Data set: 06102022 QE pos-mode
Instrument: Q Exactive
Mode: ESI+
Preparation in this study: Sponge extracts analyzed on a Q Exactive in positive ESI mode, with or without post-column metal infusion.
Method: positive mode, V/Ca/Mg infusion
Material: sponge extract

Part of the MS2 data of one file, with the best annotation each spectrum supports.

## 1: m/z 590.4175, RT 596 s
81.0701 20 (C6H9+); 83.0859 9 (C6H11+); 95.0855 19 (C7H11+); 97.1014 8 (C7H13+); 98.9842 5 (H4O4P+); 104.1070 12 (C5H14NO+); 109.1014 12 (C8H13+); 121.1012 6 (C9H13+); 129.0551 5 (C6H9O3+); 155.0108 12 (C3H8O5P+); 184.0736 9 (C5H15NO4P+); 198.0528 5 (C5H13NO5P+); 216.0636 4 (C5H15NO6P+); 357.3508 9; 375.3612 7; 418.4044 13 (C28H52NO+ loss of C3H9O6P); 449.3989 100 (C29H53O3+ loss of C2H8NO4P); 572.4041 7
Result: The ion is C31H61NO7P+. Likely class: Glycerophospholipids. Confidence 1.00.

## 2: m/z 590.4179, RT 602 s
81.0700 24 (C6H9+); 83.0856 9 (C6H11+); 91.0543 7 (C7H7+); 93.0700 9 (C7H9+); 95.0855 19 (C7H11+); 97.1013 11 (C7H13+); 107.0857 8 (C8H11+); 109.1015 14 (C8H13+); 119.0857 11 (C9H11+); 121.1016 11 (C9H13+); 123.1172 7 (C9H15+); 129.0550 47 (C6H9O3+); 133.1015 15 (C10H13+); 135.1174 8 (C10H15+); 184.0741 12 (C5H15NO4P+); 357.3518 36 (C26H45+); 375.3625 9 (C26H47O+); 449.3991 100 (C29H53O3+ loss of C2H8NO4P)
Result: The ion is C31H61NO7P+. Likely class: Glycerophospholipids. Confidence 0.99.

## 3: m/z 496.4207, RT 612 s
85.0286 5 (C4H5O2+); 89.0598 100; 133.0862 65; 177.1124 24; 239.1488 5 (C10H23O6+); 283.1751 58 (C12H27O7+)
Result: C26H58NO7+; most likely C26H54O7 as [M+NH4]+. No structure assigned. Likely class: Organooxygen compounds. Confidence 0.92.
Ranked candidates for C26H54O7 [M+NH4]+: 3,6,9,12,15,18-Hexaoxadotriacontan-1-ol, CCCCCCCCCCCCCCOCCOCCOCCOCCOCCOCCO: 30% | CCCCCCCCCCCCC(C)OCCOCCOCCOCCOCCOCCO (in silico): 7% | something else: 63%

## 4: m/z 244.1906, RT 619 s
81.0700 60 (C6H9+ loss of C7H17NO3); 83.0856 26 (C6H11+ loss of C7H15NO3); 93.0699 23 (C7H9+ loss of C6H17NO3); 95.0855 44 (C7H11+ loss of C6H15NO3); 97.0649 17 (C6H9O+ loss of C7H17NO2); 97.1012 18 (C7H13+ loss of C6H13NO3); 107.0856 33 (C8H11+ loss of C5H15NO3); 111.0806 15 (C7H11O+ loss of C6H15NO2); 121.1014 29 (C9H13+ loss of C4H13NO3); 131.0859 20 (C10H11+ loss of C3H15NO3); 133.1015 34 (C10H13+ loss of C3H13NO3); 163.1481 54 (C12H19+ loss of CH7NO3); 173.1327 35 (C13H17+ loss of H9NO3); 180.1748 28 (C12H22N+ loss of CH2O2 + H2O); 181.1589 28 (C12H21O+ loss of CH5NO2); 191.1434 13 (C13H19O+ loss of 2 H2O + NH3); 209.1539 49 (C13H21O2+ loss of H2O + NH3); 226.1801 100 (C13H24NO2+ loss of H2O)
Result: The ion is C13H26NO3+. Confidence 1.00.

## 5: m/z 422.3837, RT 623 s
83.0857 17 (C6H11+); 85.1013 100 (C6H13+); 87.0443 6 (C4H7O2+); 87.0806 32 (C5H11O+); 89.0598 75; 97.1010 33 (C7H13+); 99.1169 16 (C7H15+); 103.0754 61 (C5H11O2+); 107.0702 8 (C4H11O3+); 111.1167 26 (C8H15+); 113.1328 7 (C8H17+); 133.0861 16; 149.0237 8; 195.1235 8 (C8H19O5+); 213.2214 11 (C14H29O+); 271.2632 60; 329.3049 22 (C20H41O3+ loss of C3H11NO2); 405.3562 34
Result: C23H52NO5+; most likely C23H48O5 as [M+NH4]+. No structure assigned. Likely class: Organooxygen compounds. Confidence 0.94.
Ranked candidates for C23H48O5 [M+NH4]+: CCCCCCCCCCCCOCCOCC(C)OCC(C)OCC(C)O (in silico): 17% | something else: 83%

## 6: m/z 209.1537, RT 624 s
79.0543 19 (C6H7+ loss of C7H14O2); 81.0700 77 (C6H9+ loss of C7H12O2); 93.0700 26 (C7H9+ loss of C6H12O2); 95.0856 75 (C7H11+ loss of C6H10O2); 97.0650 14 (C6H9O+ loss of C7H12O); 107.0856 32 (C8H11+ loss of C5H10O2); 109.1013 12 (C8H13+ loss of C5H8O2); 111.0804 12 (C7H11O+ loss of C6H10O); 114.0915 15; 121.1015 18 (C9H13+ loss of C4H8O2); 131.0859 31 (C10H11+ loss of C3H10O2); 149.0962 13 (C10H13O+ loss of C3H8O); 149.1327 24 (C11H17+ loss of C2H4O2); 163.0976 15; 163.1482 13 (C12H19+ loss of CH2O2); 173.1326 48 (C13H17+ loss of 2 H2O); 191.1433 21 (C13H19O+ loss of H2O); 209.1539 100 (C13H21O2+ (precursor))
Result: The ion is C13H21O2+. Confidence 0.99.

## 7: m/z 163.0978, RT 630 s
81.0449 48 (C4H5N2+ loss of C4H6N2); 82.0527 98; 95.0604 5 (C5H7N2+ loss of C3H4N2); 98.0713 6 (C4H8N3+ loss of C4H3N); 122.0716 45 (C6H8N3+ loss of C2H3N); 123.0793 100 (C6H9N3+•); 136.0874 10 (C7H10N3+ loss of HCN); 140.0822 23; 163.0979 59 (C8H11N4+ (precursor))
Result: The ion is C8H11N4+. Confidence 1.00.

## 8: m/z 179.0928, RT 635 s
95.0604 21 (C5H7N2+ loss of C3H4N2O); 97.0398 8 (C4H5N2O+ loss of C4H6N2); 110.0714 4 (C5H8N3+ loss of C3H3NO); 137.0826 100 (C6H9N4+ loss of C2H2O); 179.0931 22 (C8H11N4O+ (precursor))
Result: The ion is C8H11N4O+. Confidence 1.00.
